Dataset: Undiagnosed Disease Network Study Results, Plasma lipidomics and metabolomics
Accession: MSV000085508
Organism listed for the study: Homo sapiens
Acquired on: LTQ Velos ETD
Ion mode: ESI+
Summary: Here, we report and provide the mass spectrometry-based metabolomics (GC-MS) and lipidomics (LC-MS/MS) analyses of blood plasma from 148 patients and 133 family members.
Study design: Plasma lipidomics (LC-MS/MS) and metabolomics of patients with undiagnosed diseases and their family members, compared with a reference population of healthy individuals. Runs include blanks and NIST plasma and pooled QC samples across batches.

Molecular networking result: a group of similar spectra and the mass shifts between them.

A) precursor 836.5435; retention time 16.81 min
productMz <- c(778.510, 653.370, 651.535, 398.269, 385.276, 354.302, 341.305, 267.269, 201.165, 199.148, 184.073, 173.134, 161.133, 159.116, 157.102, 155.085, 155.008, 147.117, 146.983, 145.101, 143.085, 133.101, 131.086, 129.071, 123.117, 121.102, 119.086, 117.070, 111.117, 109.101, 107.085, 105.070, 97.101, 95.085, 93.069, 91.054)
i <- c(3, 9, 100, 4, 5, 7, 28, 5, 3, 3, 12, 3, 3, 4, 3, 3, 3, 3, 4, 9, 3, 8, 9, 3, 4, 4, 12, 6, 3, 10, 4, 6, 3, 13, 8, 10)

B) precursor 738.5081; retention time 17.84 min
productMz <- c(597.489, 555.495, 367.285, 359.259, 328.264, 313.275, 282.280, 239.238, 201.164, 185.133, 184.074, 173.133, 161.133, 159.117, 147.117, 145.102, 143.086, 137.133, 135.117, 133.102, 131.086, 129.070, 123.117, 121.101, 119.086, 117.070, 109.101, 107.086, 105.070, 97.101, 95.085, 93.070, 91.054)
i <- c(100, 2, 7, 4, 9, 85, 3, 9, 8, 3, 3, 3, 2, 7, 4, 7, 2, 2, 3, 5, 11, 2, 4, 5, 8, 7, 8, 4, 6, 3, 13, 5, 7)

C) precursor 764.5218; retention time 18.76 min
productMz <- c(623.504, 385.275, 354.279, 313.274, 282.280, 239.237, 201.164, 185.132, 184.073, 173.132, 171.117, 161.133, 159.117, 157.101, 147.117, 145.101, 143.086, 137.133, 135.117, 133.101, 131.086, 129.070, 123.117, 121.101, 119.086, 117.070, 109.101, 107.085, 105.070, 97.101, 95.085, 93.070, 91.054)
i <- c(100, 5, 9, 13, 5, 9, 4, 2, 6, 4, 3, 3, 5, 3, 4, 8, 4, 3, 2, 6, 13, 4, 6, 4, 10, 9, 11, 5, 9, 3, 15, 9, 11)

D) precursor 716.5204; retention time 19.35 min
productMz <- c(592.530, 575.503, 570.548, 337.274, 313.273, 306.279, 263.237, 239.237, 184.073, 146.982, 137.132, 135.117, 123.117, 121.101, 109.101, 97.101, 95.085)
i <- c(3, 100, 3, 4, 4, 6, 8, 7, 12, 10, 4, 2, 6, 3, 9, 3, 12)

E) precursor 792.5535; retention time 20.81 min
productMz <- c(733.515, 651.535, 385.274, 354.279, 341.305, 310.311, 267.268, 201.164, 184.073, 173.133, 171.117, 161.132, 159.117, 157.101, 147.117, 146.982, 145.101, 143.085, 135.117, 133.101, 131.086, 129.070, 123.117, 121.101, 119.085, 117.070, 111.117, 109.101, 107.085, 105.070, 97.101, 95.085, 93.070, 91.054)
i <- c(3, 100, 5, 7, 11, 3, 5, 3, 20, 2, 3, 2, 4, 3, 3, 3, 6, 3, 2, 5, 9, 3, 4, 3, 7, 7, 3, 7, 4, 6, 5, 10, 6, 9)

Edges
C vs B: delta m/z 26.014, +C2H2
E vs C: delta m/z 28.032, +C2H4
C vs D: delta m/z 48.001, +C4
A vs E: delta m/z 43.990, +CO2

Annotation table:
B: Fragments are those of a phosphatidylethanolamine. Mass fits PE 36:5, C41H72NO8P, as [M+H]+.
C: Composition C43H75NO8P+; not identified further. Likely class: Glycerophospholipids.
E: Composition C45H79NO8P+; not identified further. Likely class: Glycerophospholipids.
D: Composition C39H75NO8P+; not identified further. Likely class: Glycerophospholipids.
A: Ion C46H79NO10P+, likely [M+H]+ of C46H78NO10P; structure open. Likely class: Glycerophospholipids.
